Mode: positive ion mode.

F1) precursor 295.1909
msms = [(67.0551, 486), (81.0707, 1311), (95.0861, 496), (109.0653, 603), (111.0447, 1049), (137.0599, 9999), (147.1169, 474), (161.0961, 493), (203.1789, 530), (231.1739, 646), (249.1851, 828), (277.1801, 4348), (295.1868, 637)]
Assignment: The ion is C17H27O4+. Retention time: 4.2 min.
Annotated peaks: m/z 277.1801 C17H25O3+ (loss of H2O); m/z 249.1851 C16H25O2+ (loss of CH2O2); m/z 231.1739 C16H23O+ (loss of CH2O2 + H2O); m/z 203.1789 C15H23+ (loss of C2H4O4); m/z 161.0961 C11H13O+ (loss of C6H14O3); m/z 147.1169 C11H15+ (loss of C6H12O4); m/z 137.0599 C8H9O2+ (loss of C9H18O2); m/z 111.0447 C6H7O2+ (loss of C11H20O2); m/z 109.0653 C7H9O+ (loss of C10H18O3); m/z 95.0861 C7H11+; m/z 81.0707 C6H9+; m/z 67.0551 C5H7+

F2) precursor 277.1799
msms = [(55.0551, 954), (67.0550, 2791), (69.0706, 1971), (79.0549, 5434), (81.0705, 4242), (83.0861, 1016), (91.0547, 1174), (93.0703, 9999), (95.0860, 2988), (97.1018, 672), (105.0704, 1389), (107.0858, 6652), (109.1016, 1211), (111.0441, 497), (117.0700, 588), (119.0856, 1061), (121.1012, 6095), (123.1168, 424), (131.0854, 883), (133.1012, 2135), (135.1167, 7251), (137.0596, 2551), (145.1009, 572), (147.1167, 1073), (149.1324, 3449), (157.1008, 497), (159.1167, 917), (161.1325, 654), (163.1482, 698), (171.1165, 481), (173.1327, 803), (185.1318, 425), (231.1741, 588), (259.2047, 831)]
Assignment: Best ion formula, uncertain: C17H25O3+. Retention time: 4.2 min.
Annotated peaks: m/z 231.1741 C16H23O+ (loss of CH2O2); m/z 173.1327 C13H17+ (loss of C4H8O3); m/z 171.1165 C13H15+ (loss of C4H10O3); m/z 163.1482 C12H19+ (loss of C5H6O3); m/z 161.1325 C12H17+ (loss of C5H8O3); m/z 159.1167 C12H15+ (loss of C5H10O3); m/z 157.1008 C12H13+ (loss of C5H12O3); m/z 149.1324 C11H17+ (loss of C6H8O3); m/z 147.1167 C11H15+ (loss of C6H10O3); m/z 145.1009 C11H13+ (loss of C6H12O3); m/z 137.0596 C8H9O2+ (loss of C9H16O); m/z 135.1167 C10H15+ (loss of C7H10O3); m/z 131.0854 C10H11+ (loss of C7H14O3); m/z 123.1168 C9H15+ (loss of C8H10O3); m/z 121.1012 C9H13+ (loss of C8H12O3); m/z 119.0856 C9H11+ (loss of C8H14O3); m/z 117.0700 C9H9+ (loss of C8H16O3); m/z 111.0441 C6H7O2+ (loss of C11H18O); m/z 109.1016 C8H13+ (loss of C9H12O3); m/z 107.0858 C8H11+ (loss of C9H14O3); m/z 105.0704 C8H9+ (loss of C9H16O3); m/z 97.1018 C7H13+ (loss of C10H12O3); m/z 95.0860 C7H11+ (loss of C10H14O3); m/z 93.0703 C7H9+ (loss of C10H16O3); m/z 91.0547 C7H7+ (loss of C10H18O3); m/z 83.0861 C6H11+ (loss of C11H14O3); m/z 81.0705 C6H9+ (loss of C11H16O3); m/z 79.0549 C6H7+ (loss of C11H18O3); m/z 69.0706 C5H9+; m/z 67.0550 C5H7+; m/z 55.0551 C4H7+

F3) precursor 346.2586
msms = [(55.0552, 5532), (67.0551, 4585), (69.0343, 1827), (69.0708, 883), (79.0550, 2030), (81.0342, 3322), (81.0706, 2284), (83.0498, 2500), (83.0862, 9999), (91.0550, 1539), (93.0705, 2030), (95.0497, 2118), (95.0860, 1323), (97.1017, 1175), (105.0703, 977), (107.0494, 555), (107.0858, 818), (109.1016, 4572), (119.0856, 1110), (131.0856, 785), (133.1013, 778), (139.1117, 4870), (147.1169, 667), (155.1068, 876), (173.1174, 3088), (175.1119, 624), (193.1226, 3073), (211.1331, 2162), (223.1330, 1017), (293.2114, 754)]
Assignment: Likely formula C18H32O5 ([M+NH4]+, ion C18H36NO5+). Retention time: 4.2 min.
Annotated peaks: m/z 293.2114 C18H29O3+ (loss of 2 H2O + NH3); m/z 175.1119 C12H15O+ (loss of C6H21NO4); m/z 173.1174 C9H17O3+ (loss of C9H19NO2); m/z 155.1068 C9H15O2+ (loss of C9H21NO3); m/z 147.1169 C11H15+ (loss of C7H21NO5); m/z 139.1117 C9H15O+; m/z 131.0856 C10H11+; m/z 119.0856 C9H11+; m/z 109.1016 C8H13+; m/z 107.0858 C8H11+; m/z 107.0494 C7H7O+; m/z 105.0703 C8H9+; m/z 97.1017 C7H13+; m/z 95.0860 C7H11+; m/z 95.0497 C6H7O+; m/z 93.0705 C7H9+; m/z 91.0550 C7H7+; m/z 83.0862 C6H11+; m/z 83.0498 C5H7O+; m/z 81.0706 C6H9+; m/z 81.0342 C5H5O+; m/z 79.0550 C6H7+; m/z 69.0708 C5H9+; m/z 69.0343 C4H5O+; m/z 67.0551 C5H7+; m/z 55.0552 C4H7+

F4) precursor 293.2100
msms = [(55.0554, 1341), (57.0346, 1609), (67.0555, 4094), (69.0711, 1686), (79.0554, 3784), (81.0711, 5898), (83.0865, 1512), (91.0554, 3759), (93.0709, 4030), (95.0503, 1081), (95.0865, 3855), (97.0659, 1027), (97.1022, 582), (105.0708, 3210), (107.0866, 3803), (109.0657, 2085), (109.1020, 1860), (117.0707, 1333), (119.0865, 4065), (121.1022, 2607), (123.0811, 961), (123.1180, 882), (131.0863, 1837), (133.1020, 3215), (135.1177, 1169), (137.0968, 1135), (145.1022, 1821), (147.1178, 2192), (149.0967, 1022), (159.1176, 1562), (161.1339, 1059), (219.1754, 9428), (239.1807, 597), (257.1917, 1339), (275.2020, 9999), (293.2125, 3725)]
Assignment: The ion is C18H29O3+. Retention time: 4.4 min.
Annotated peaks: m/z 293.2125 C18H29O3+ (precursor); m/z 275.2020 C18H27O2+ (loss of H2O); m/z 257.1917 C18H25O+ (loss of 2 H2O); m/z 239.1807 C18H23+ (loss of 3 H2O); m/z 219.1754 C15H23O+ (loss of C3H6O2); m/z 161.1339 C12H17+ (loss of C6H12O3); m/z 159.1176 C12H15+ (loss of C6H14O3); m/z 149.0967 C10H13O+ (loss of C8H16O2); m/z 147.1178 C11H15+ (loss of C7H14O3); m/z 145.1022 C11H13+ (loss of C7H16O3); m/z 137.0968 C9H13O+ (loss of C9H16O2); m/z 135.1177 C10H15+ (loss of C8H14O3); m/z 131.0863 C10H11+ (loss of C8H18O3); m/z 123.1180 C9H15+ (loss of C9H14O3); m/z 123.0811 C8H11O+ (loss of C10H18O2); m/z 121.1022 C9H13+ (loss of C9H16O3); m/z 119.0865 C9H11+ (loss of C9H18O3); m/z 117.0707 C9H9+ (loss of C9H20O3); m/z 109.1020 C8H13+ (loss of C10H16O3); m/z 109.0657 C7H9O+ (loss of C11H20O2); m/z 107.0866 C8H11+ (loss of C10H18O3); m/z 105.0708 C8H9+ (loss of C10H20O3); m/z 97.1022 C7H13+ (loss of C11H16O3); m/z 97.0659 C6H9O+ (loss of C12H20O2); m/z 95.0865 C7H11+ (loss of C11H18O3); m/z 95.0503 C6H7O+ (loss of C12H22O2); m/z 93.0709 C7H9+; m/z 91.0554 C7H7+; m/z 83.0865 C6H11+; m/z 81.0711 C6H9+; m/z 79.0554 C6H7+; m/z 69.0711 C5H9+; m/z 67.0555 C5H7+; m/z 57.0346 C3H5O+; m/z 55.0554 C4H7+

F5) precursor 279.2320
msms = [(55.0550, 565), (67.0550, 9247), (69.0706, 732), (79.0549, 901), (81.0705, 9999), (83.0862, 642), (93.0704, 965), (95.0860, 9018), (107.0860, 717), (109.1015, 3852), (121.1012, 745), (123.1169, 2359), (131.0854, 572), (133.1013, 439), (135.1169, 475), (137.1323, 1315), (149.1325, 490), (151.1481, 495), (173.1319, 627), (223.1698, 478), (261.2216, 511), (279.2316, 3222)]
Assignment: The ion is C18H31O2+. Likely class: Fatty Acyls. Retention time: 4.6 min.
Annotated peaks: m/z 279.2316 C18H31O2+ (precursor); m/z 261.2216 C18H29O+ (loss of H2O); m/z 223.1698 C14H23O2+ (loss of C4H8); m/z 151.1481 C11H19+ (loss of C7H12O2); m/z 149.1325 C11H17+ (loss of C7H14O2); m/z 137.1323 C10H17+ (loss of C8H14O2); m/z 135.1169 C10H15+ (loss of C8H16O2); m/z 131.0854 C10H11+ (loss of C8H20O2); m/z 123.1169 C9H15+ (loss of C9H16O2); m/z 121.1012 C9H13+ (loss of C9H18O2); m/z 109.1015 C8H13+ (loss of C10H18O2); m/z 107.0860 C8H11+ (loss of C10H20O2); m/z 95.0860 C7H11+ (loss of C11H20O2); m/z 93.0704 C7H9+ (loss of C11H22O2); m/z 83.0862 C6H11+ (loss of C12H20O2); m/z 81.0705 C6H9+ (loss of C12H22O2); m/z 79.0549 C6H7+; m/z 69.0706 C5H9+; m/z 67.0550 C5H7+; m/z 55.0550 C4H7+

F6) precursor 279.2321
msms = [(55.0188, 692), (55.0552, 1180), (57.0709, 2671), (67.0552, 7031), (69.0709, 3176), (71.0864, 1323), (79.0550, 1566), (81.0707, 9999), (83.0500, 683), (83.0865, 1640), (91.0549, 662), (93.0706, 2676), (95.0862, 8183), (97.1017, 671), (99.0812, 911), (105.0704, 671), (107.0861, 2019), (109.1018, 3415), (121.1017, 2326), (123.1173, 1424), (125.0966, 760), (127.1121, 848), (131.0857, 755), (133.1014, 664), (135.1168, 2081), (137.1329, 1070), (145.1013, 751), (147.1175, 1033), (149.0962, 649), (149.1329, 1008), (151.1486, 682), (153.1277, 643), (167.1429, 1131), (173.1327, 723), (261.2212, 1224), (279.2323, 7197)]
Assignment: The ion is C18H31O2+. Likely class: Fatty Acyls. Retention time: 5.0 min.
Annotated peaks: m/z 279.2323 C18H31O2+ (precursor); m/z 261.2212 C18H29O+ (loss of H2O); m/z 167.1429 C11H19O+ (loss of C7H12O); m/z 153.1277 C10H17O+ (loss of C8H14O); m/z 151.1486 C11H19+ (loss of C7H12O2); m/z 149.1329 C11H17+ (loss of C7H14O2); m/z 149.0962 C10H13O+ (loss of C8H18O); m/z 147.1175 C11H15+ (loss of C7H16O2); m/z 145.1013 C11H13+ (loss of C7H18O2); m/z 137.1329 C10H17+ (loss of C8H14O2); m/z 135.1168 C10H15+ (loss of C8H16O2); m/z 131.0857 C10H11+ (loss of C8H20O2); m/z 127.1121 C8H15O+ (loss of C10H16O); m/z 125.0966 C8H13O+ (loss of C10H18O); m/z 123.1173 C9H15+ (loss of C9H16O2); m/z 121.1017 C9H13+ (loss of C9H18O2); m/z 109.1018 C8H13+ (loss of C10H18O2); m/z 107.0861 C8H11+ (loss of C10H20O2); m/z 105.0704 C8H9+ (loss of C10H22O2); m/z 99.0812 C6H11O+ (loss of C12H20O); m/z 97.1017 C7H13+ (loss of C11H18O2); m/z 95.0862 C7H11+ (loss of C11H20O2); m/z 93.0706 C7H9+ (loss of C11H22O2); m/z 91.0549 C7H7+ (loss of C11H24O2); m/z 83.0865 C6H11+ (loss of C12H20O2); m/z 83.0500 C5H7O+ (loss of C13H24O); m/z 81.0707 C6H9+ (loss of C12H22O2); m/z 79.0550 C6H7+; m/z 71.0864 C5H11+; m/z 69.0709 C5H9+; m/z 67.0552 C5H7+; m/z 57.0709 C4H9+; m/z 55.0552 C4H7+; m/z 55.0188 C3H3O+

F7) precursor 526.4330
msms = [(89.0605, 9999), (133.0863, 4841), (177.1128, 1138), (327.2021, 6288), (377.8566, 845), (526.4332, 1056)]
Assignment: Likely formula C27H56O8 ([M+NH4]+, ion C27H60NO8+). Likely class: Organooxygen compounds. Retention time: 5.7 min.
Annotated peaks: m/z 526.4332 C27H60NO8+ (precursor); m/z 327.2021 C14H31O8+ (loss of C13H29N)
Possible structures for C27H56O8 [M+NH4]+ (probability): CCCCCCCCCCCCCOCCOCCOCCOCCOCCOCCOCCO (0.19); CCCCCCCCCCCC(C)OCCOCCOCCOCCOCCOCCOCCO (in silico) (0.10); other (0.71)

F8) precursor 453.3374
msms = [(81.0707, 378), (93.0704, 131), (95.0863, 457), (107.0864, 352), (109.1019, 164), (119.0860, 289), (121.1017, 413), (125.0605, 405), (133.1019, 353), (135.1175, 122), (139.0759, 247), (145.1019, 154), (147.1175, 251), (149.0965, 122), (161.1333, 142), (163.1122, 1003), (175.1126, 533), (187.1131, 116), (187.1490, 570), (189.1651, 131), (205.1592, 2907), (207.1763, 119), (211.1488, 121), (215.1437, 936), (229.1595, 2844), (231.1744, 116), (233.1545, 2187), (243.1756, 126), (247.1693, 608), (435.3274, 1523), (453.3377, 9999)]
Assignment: The ion is C30H45O3+. Retention time: 5.7 min.
Annotated peaks: m/z 453.3377 C30H45O3+ (precursor); m/z 435.3274 C30H43O2+ (loss of H2O); m/z 247.1693 C16H23O2+; m/z 243.1756 C17H23O+; m/z 233.1545 C15H21O2+; m/z 231.1744 C16H23O+; m/z 229.1595 C16H21O+; m/z 215.1437 C15H19O+; m/z 211.1488 C16H19+; m/z 207.1763 C14H23O+; m/z 205.1592 C14H21O+; m/z 189.1651 C14H21+; m/z 187.1490 C14H19+; m/z 187.1131 C13H15O+; m/z 175.1126 C12H15O+; m/z 163.1122 C11H15O+; m/z 161.1333 C12H17+; m/z 149.0965 C10H13O+; m/z 147.1175 C11H15+; m/z 145.1019 C11H13+; m/z 139.0759 C8H11O2+; m/z 135.1175 C10H15+; m/z 125.0605 C7H9O2+; m/z 121.1017 C9H13+; m/z 119.0860 C9H11+; m/z 109.1019 C8H13+; m/z 107.0864 C8H11+; m/z 95.0863 C7H11+; m/z 93.0704 C7H9+; m/z 81.0707 C6H9+

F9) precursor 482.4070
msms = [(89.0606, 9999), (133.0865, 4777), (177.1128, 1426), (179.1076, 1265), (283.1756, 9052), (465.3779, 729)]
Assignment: Likely formula C25H52O7 ([M+NH4]+, ion C25H56NO7+). Likely class: Organooxygen compounds. Retention time: 5.8 min.
Annotated peaks: m/z 465.3779 C25H53O7+ (loss of NH3); m/z 283.1756 C12H27O7+ (loss of C13H29N); m/z 179.1076 C11H15O2+
Possible structures for C25H52O7 [M+NH4]+ (probability): CCCCCCCCCCCCCOCCOCCOCCOCCOCCOCCO (0.28); CCCCCCCCCCCC(C)OCCOCCOCCOCCOCCOCCO (in silico) (0.06); other (0.66)

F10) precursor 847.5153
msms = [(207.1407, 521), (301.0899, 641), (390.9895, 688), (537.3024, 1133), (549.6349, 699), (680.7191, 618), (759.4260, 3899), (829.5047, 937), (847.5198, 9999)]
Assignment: No annotation. Retention time: 5.8 min.

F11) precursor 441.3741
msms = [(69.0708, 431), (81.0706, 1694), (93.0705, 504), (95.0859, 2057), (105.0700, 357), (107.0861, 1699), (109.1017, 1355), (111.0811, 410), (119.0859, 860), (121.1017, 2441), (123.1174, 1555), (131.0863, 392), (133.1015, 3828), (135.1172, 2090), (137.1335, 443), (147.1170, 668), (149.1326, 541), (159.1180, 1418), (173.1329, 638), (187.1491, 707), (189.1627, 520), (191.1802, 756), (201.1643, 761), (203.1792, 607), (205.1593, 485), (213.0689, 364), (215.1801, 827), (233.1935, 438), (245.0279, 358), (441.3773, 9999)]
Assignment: The ion is C30H49O2+. Likely class: Prenol lipids. Retention time: 5.9 min.
Annotated peaks: m/z 441.3773 C30H49O2+ (precursor); m/z 215.1801 C16H23+; m/z 205.1593 C14H21O+; m/z 203.1792 C15H23+; m/z 201.1643 C15H21+; m/z 191.1802 C14H23+; m/z 187.1491 C14H19+; m/z 173.1329 C13H17+; m/z 159.1180 C12H15+; m/z 149.1326 C11H17+; m/z 147.1170 C11H15+; m/z 137.1335 C10H17+; m/z 135.1172 C10H15+; m/z 131.0863 C10H11+; m/z 123.1174 C9H15+; m/z 121.1017 C9H13+; m/z 119.0859 C9H11+; m/z 111.0811 C7H11O+; m/z 109.1017 C8H13+; m/z 107.0861 C8H11+; m/z 105.0700 C8H9+; m/z 95.0859 C7H11+; m/z 93.0705 C7H9+; m/z 81.0706 C6H9+; m/z 69.0708 C5H9+
Possible structures for C30H48O2 [M+H]+ (probability): allobetulone, CC1(C)CCC23CCC4(C)C(CCC5C6(C)CCC(=O)C(C)(C)C6CCC54C)C2C1OC3 (0.08); Betulinaldehyde, C=C(C)C1CCC2(C=O)CCC3(C)C(CCC4C5(C)CCC(O)C(C)(C)C5CCC43C)C12 (0.04); CC1(C)CCC23CCC4(C)C(CCC5C6(C)C(=O)CCC(C)(C)C6CCC54C)C2C1OC3 (0.04); C=C(C=O)C1CCC2(C)CCC3(C)C(CCC4C5(C)CCC(O)C(C)(C)C5CCC43C)C12 (0.03); other (0.81)

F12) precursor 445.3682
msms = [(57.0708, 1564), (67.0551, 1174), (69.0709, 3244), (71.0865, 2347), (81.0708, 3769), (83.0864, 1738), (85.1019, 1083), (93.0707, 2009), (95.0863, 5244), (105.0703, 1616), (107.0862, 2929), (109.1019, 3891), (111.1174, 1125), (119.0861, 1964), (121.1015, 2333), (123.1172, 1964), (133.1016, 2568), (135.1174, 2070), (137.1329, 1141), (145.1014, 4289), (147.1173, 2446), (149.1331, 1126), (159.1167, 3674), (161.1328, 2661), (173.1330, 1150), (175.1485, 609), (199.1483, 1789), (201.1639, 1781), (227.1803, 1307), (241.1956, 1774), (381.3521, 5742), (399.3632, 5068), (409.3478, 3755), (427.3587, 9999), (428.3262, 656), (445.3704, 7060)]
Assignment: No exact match. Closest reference: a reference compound, CC(C)CCCC(C)C1CCC2C3CC4OC45CC(O)CCC5(C)C3CCC12C ([M+H]+ 403.3571), shifted by +42.0106 (+C2H2O). Formula C29H48O3, [M+H]+. The formula is firmer than the structure. Retention time: 6.0 min.
Annotated peaks: m/z 445.3704 C29H49O3+ (precursor); m/z 427.3587 C29H47O2+ (loss of H2O); m/z 409.3478 C29H45O+ (loss of 2 H2O); m/z 241.1956 C18H25+; m/z 227.1803 C17H23+; m/z 201.1639 C15H21+; m/z 199.1483 C15H19+; m/z 175.1485 C13H19+; m/z 173.1330 C13H17+; m/z 161.1328 C12H17+; m/z 159.1167 C12H15+; m/z 149.1331 C11H17+; m/z 147.1173 C11H15+; m/z 145.1014 C11H13+; m/z 135.1174 C10H15+; m/z 123.1172 C9H15+; m/z 121.1015 C9H13+; m/z 119.0861 C9H11+; m/z 109.1019 C8H13+; m/z 107.0862 C8H11+; m/z 105.0703 C8H9+; m/z 95.0863 C7H11+; m/z 93.0707 C7H9+; m/z 83.0864 C6H11+; m/z 81.0708 C6H9+; m/z 71.0865 C5H11+; m/z 69.0709 C5H9+; m/z 67.0551 C5H7+

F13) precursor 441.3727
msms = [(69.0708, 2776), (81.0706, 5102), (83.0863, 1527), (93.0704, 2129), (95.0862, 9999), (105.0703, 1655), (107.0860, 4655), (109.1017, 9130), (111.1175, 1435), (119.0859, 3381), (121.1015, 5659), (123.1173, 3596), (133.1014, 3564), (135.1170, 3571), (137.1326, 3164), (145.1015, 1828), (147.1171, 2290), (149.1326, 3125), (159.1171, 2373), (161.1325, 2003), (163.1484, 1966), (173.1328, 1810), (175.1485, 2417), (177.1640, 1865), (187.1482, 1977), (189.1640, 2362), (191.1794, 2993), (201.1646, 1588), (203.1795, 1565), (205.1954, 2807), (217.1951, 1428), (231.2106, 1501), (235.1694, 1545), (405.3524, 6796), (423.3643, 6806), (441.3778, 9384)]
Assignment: Likely formula C30H48O2 ([M+H]+, ion C30H49O2+). Likely class: Prenol lipids. Retention time: 6.4 min.
Annotated peaks: m/z 441.3778 C30H49O2+ (precursor); m/z 423.3643 C30H47O+ (loss of H2O); m/z 405.3524 C30H45+ (loss of 2 H2O); m/z 235.1694 C15H23O2+; m/z 231.2106 C17H27+; m/z 217.1951 C16H25+; m/z 205.1954 C15H25+; m/z 203.1795 C15H23+; m/z 201.1646 C15H21+; m/z 191.1794 C14H23+; m/z 189.1640 C14H21+; m/z 187.1482 C14H19+; m/z 177.1640 C13H21+; m/z 175.1485 C13H19+; m/z 173.1328 C13H17+; m/z 163.1484 C12H19+; m/z 161.1325 C12H17+; m/z 159.1171 C12H15+; m/z 149.1326 C11H17+; m/z 147.1171 C11H15+; m/z 145.1015 C11H13+; m/z 137.1326 C10H17+; m/z 135.1170 C10H15+; m/z 123.1173 C9H15+; m/z 121.1015 C9H13+; m/z 119.0859 C9H11+; m/z 111.1175 C8H15+; m/z 109.1017 C8H13+; m/z 107.0860 C8H11+; m/z 105.0703 C8H9+; m/z 95.0862 C7H11+; m/z 93.0704 C7H9+; m/z 83.0863 C6H11+; m/z 81.0706 C6H9+; m/z 69.0708 C5H9+

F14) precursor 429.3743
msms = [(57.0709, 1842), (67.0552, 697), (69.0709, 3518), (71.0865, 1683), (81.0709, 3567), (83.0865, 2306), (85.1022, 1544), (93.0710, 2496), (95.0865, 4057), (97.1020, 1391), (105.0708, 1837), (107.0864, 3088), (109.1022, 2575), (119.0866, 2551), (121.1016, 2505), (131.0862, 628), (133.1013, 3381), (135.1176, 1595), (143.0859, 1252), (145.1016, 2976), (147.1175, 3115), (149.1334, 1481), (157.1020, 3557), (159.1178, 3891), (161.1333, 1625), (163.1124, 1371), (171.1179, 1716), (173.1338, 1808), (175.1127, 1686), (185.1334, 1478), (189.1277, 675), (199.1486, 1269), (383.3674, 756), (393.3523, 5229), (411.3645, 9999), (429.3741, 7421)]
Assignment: Level 3: related to the [M+H-H2O]+ ion of cholestan-6-oxo-3,5-diol (LMST01010126), CC(C)CCCC(C)C1CCC2C3CC(=O)C4(O)CC(O)CCC4(C)C3CCC12C, with +C2H4 (+28.0313 Da). Ion formula C29H49O2+. Retention time: 6.5 min.
Annotated peaks: m/z 429.3741 C29H49O2+ (precursor); m/z 411.3645 C29H47O+ (loss of H2O); m/z 393.3523 C29H45+ (loss of 2 H2O); m/z 199.1486 C15H19+; m/z 189.1277 C13H17O+; m/z 185.1334 C14H17+; m/z 175.1127 C12H15O+; m/z 173.1338 C13H17+; m/z 171.1179 C13H15+; m/z 163.1124 C11H15O+; m/z 161.1333 C12H17+; m/z 159.1178 C12H15+; m/z 157.1020 C12H13+; m/z 149.1334 C11H17+; m/z 147.1175 C11H15+; m/z 145.1016 C11H13+; m/z 143.0859 C11H11+; m/z 135.1176 C10H15+; m/z 131.0862 C10H11+; m/z 121.1016 C9H13+; m/z 119.0866 C9H11+; m/z 109.1022 C8H13+; m/z 107.0864 C8H11+; m/z 105.0708 C8H9+; m/z 97.1020 C7H13+; m/z 95.0865 C7H11+; m/z 93.0710 C7H9+; m/z 85.1022 C6H13+; m/z 83.0865 C6H11+; m/z 81.0709 C6H9+; m/z 71.0865 C5H11+; m/z 69.0709 C5H9+; m/z 67.0552 C5H7+; m/z 57.0709 C4H9+

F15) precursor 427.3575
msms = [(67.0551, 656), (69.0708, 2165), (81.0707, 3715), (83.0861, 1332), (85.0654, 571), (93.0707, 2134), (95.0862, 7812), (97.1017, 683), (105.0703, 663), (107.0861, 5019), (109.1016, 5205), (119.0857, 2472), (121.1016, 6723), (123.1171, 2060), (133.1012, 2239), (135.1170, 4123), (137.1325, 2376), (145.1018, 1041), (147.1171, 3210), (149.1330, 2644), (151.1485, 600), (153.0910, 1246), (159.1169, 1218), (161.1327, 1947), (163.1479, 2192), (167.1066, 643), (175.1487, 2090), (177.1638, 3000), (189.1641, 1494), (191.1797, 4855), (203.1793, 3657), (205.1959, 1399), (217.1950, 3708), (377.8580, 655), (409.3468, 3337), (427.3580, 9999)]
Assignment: The ion is C29H47O2+. Likely class: Prenol lipids. Retention time: 6.5 min.
Annotated peaks: m/z 427.3580 C29H47O2+ (precursor); m/z 409.3468 C29H45O+ (loss of H2O); m/z 217.1950 C16H25+; m/z 205.1959 C15H25+; m/z 203.1793 C15H23+; m/z 191.1797 C14H23+; m/z 189.1641 C14H21+; m/z 177.1638 C13H21+; m/z 175.1487 C13H19+; m/z 167.1066 C10H15O2+; m/z 163.1479 C12H19+; m/z 161.1327 C12H17+; m/z 159.1169 C12H15+; m/z 153.0910 C9H13O2+; m/z 151.1485 C11H19+; m/z 149.1330 C11H17+; m/z 147.1171 C11H15+; m/z 145.1018 C11H13+; m/z 137.1325 C10H17+; m/z 135.1170 C10H15+; m/z 123.1171 C9H15+; m/z 121.1016 C9H13+; m/z 119.0857 C9H11+; m/z 109.1016 C8H13+; m/z 107.0861 C8H11+; m/z 105.0703 C8H9+; m/z 97.1017 C7H13+; m/z 95.0862 C7H11+; m/z 93.0707 C7H9+; m/z 85.0654 C5H9O+; m/z 83.0861 C6H11+; m/z 81.0707 C6H9+; m/z 69.0708 C5H9+; m/z 67.0551 C5H7+

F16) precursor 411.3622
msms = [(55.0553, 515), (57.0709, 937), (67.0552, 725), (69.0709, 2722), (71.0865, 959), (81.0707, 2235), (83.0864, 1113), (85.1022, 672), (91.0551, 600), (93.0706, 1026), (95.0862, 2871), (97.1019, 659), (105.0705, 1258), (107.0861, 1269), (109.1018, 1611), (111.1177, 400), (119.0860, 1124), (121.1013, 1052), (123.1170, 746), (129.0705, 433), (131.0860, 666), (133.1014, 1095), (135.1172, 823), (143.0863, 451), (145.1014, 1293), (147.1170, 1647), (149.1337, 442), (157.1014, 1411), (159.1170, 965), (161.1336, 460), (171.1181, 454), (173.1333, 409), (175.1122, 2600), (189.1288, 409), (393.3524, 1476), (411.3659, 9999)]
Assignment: Likely formula C29H46O ([M+H]+, ion C29H47O+). Likely class: Steroids and steroid derivatives. Retention time: 6.6 min.
Annotated peaks: m/z 411.3659 C29H47O+ (precursor); m/z 393.3524 C29H45+ (loss of H2O); m/z 189.1288 C13H17O+; m/z 175.1122 C12H15O+; m/z 173.1333 C13H17+; m/z 171.1181 C13H15+; m/z 161.1336 C12H17+; m/z 159.1170 C12H15+; m/z 157.1014 C12H13+; m/z 149.1337 C11H17+; m/z 147.1170 C11H15+; m/z 145.1014 C11H13+; m/z 143.0863 C11H11+; m/z 135.1172 C10H15+; m/z 131.0860 C10H11+; m/z 129.0705 C10H9+; m/z 123.1170 C9H15+; m/z 121.1013 C9H13+; m/z 119.0860 C9H11+; m/z 111.1177 C8H15+; m/z 109.1018 C8H13+; m/z 107.0861 C8H11+; m/z 105.0705 C8H9+; m/z 97.1019 C7H13+; m/z 95.0862 C7H11+; m/z 93.0706 C7H9+; m/z 91.0551 C7H7+; m/z 85.1022 C6H13+; m/z 83.0864 C6H11+; m/z 81.0707 C6H9+; m/z 71.0865 C5H11+; m/z 69.0709 C5H9+; m/z 67.0552 C5H7+; m/z 57.0709 C4H9+; m/z 55.0553 C4H7+
Possible structures (probability): Stigmasta-3,5-dien-7-one, CCC(CCC(C)C1CCC2C3C(=O)C=C4C=CCCC4(C)C3CCC12C)C(C)C as [M+H]+ (0.32); CCC(CCC(C)C1CCC2C3C(=O)C=C4CC(O)CCC4(C)C3CCC12C)C(C)C as [M+H-H2O]+ (0.06); Stigmasta-4,6-dien-3-one, CCC(CCC(C)C1CCC2C3C=CC4=CC(=O)CCC4(C)C3CCC12C)C(C)C as [M+H]+ (0.04); other (0.58)

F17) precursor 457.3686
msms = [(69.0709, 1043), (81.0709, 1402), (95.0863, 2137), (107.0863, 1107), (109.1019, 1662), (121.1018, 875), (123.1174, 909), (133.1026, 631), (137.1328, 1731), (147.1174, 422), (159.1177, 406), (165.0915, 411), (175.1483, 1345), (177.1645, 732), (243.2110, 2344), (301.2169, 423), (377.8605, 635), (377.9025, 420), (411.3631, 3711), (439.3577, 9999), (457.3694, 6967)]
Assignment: Likely formula C30H48O3 ([M+H]+, ion C30H49O3+). Retention time: 6.8 min.
Annotated peaks: m/z 457.3694 C30H49O3+ (precursor); m/z 439.3577 C30H47O2+ (loss of H2O); m/z 411.3631 C29H47O+ (loss of CH2O2); m/z 301.2169 C20H29O2+ (loss of C10H20O); m/z 243.2110 C18H27+; m/z 177.1645 C13H21+; m/z 175.1483 C13H19+; m/z 165.0915 C10H13O2+; m/z 159.1177 C12H15+; m/z 147.1174 C11H15+; m/z 137.1328 C10H17+; m/z 123.1174 C9H15+; m/z 121.1018 C9H13+; m/z 109.1019 C8H13+; m/z 107.0863 C8H11+; m/z 95.0863 C7H11+; m/z 81.0709 C6H9+; m/z 69.0709 C5H9+

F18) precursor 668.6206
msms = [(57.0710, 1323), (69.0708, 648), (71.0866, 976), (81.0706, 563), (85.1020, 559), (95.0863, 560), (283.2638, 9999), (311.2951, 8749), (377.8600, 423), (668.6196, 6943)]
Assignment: Best ion formula, uncertain: C41H82NO5+. Retention time: 6.8 min.
Annotated peaks: m/z 668.6196 C41H82NO5+ (precursor); m/z 311.2951 C20H39O2+; m/z 283.2638 C18H35O2+; m/z 95.0863 C7H11+; m/z 85.1020 C6H13+; m/z 81.0706 C6H9+; m/z 71.0866 C5H11+; m/z 69.0708 C5H9+; m/z 57.0710 C4H9+

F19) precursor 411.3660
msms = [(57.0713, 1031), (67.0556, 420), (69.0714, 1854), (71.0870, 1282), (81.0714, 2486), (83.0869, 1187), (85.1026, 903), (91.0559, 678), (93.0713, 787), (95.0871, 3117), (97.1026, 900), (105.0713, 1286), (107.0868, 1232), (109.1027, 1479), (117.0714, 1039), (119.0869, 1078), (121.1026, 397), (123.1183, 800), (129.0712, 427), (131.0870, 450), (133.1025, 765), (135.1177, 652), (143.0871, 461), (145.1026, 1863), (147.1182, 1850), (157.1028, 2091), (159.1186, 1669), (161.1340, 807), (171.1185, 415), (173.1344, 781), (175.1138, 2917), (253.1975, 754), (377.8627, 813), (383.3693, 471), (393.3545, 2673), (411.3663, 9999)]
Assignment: The ion is C29H47O+. Likely class: Steroids and steroid derivatives. Retention time: 7.3 min.
Annotated peaks: m/z 411.3663 C29H47O+ (precursor); m/z 393.3545 C29H45+ (loss of H2O); m/z 383.3693 C28H47+ (loss of CO); m/z 253.1975 C19H25+ (loss of C10H22O); m/z 175.1138 C12H15O+; m/z 173.1344 C13H17+; m/z 171.1185 C13H15+; m/z 161.1340 C12H17+; m/z 159.1186 C12H15+; m/z 157.1028 C12H13+; m/z 147.1182 C11H15+; m/z 145.1026 C11H13+; m/z 143.0871 C11H11+; m/z 135.1177 C10H15+; m/z 131.0870 C10H11+; m/z 129.0712 C10H9+; m/z 123.1183 C9H15+; m/z 121.1026 C9H13+; m/z 119.0869 C9H11+; m/z 117.0714 C9H9+; m/z 109.1027 C8H13+; m/z 107.0868 C8H11+; m/z 105.0713 C8H9+; m/z 97.1026 C7H13+; m/z 95.0871 C7H11+; m/z 93.0713 C7H9+; m/z 85.1026 C6H13+; m/z 83.0869 C6H11+; m/z 81.0714 C6H9+; m/z 71.0870 C5H11+; m/z 69.0714 C5H9+; m/z 67.0556 C5H7+; m/z 57.0713 C4H9+

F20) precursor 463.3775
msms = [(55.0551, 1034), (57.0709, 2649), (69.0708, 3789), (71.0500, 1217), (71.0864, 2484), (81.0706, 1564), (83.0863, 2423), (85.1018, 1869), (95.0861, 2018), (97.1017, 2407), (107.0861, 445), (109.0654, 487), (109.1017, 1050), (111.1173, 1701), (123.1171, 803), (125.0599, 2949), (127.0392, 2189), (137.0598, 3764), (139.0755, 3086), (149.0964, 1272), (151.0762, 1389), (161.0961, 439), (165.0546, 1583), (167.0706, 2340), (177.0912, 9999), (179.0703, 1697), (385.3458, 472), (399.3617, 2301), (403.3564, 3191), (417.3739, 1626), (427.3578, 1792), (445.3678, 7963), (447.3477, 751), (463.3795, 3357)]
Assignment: The ion is C29H51O4+. Retention time: 7.4 min.
Annotated peaks: m/z 463.3795 C29H51O4+ (precursor); m/z 447.3477 C28H47O4+ (loss of CH4); m/z 445.3678 C29H49O3+ (loss of H2O); m/z 427.3578 C29H47O2+ (loss of 2 H2O); m/z 417.3739 C28H49O2+ (loss of CH2O2); m/z 403.3564 C27H47O2+ (loss of C2H4O2); m/z 399.3617 C28H47O+ (loss of CH2O2 + H2O); m/z 385.3458 C27H45O+ (loss of C2H6O3); m/z 179.0703 C10H11O3+; m/z 177.0912 C11H13O2+; m/z 167.0706 C9H11O3+; m/z 165.0546 C9H9O3+; m/z 161.0961 C11H13O+; m/z 151.0762 C9H11O2+; m/z 149.0964 C10H13O+; m/z 139.0755 C8H11O2+; m/z 137.0598 C8H9O2+; m/z 127.0392 C6H7O3+; m/z 125.0599 C7H9O2+; m/z 123.1171 C9H15+; m/z 111.1173 C8H15+; m/z 109.1017 C8H13+; m/z 109.0654 C7H9O+; m/z 107.0861 C8H11+; m/z 97.1017 C7H13+; m/z 95.0861 C7H11+; m/z 85.1018 C6H13+; m/z 83.0863 C6H11+; m/z 81.0706 C6H9+; m/z 71.0864 C5H11+; m/z 71.0500 C4H7O+; m/z 69.0708 C5H9+; m/z 57.0709 C4H9+; m/z 55.0551 C4H7+

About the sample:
Species: Plumbago aphylla
MS platform: Q Exactive
Study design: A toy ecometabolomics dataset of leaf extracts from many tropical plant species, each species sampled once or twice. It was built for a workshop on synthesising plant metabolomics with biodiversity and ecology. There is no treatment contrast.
Preparation in this study: Leaves extracted with 100% ethyl acetate, C18 solid phase extraction, reverse phase C18 LC-MS on Q Exactive, positive electrospray ionization.
Method: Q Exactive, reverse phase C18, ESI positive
Extract: ethyl acetate (100%)
Material: leaves
Project: sdiv ecometabolomics toydataset
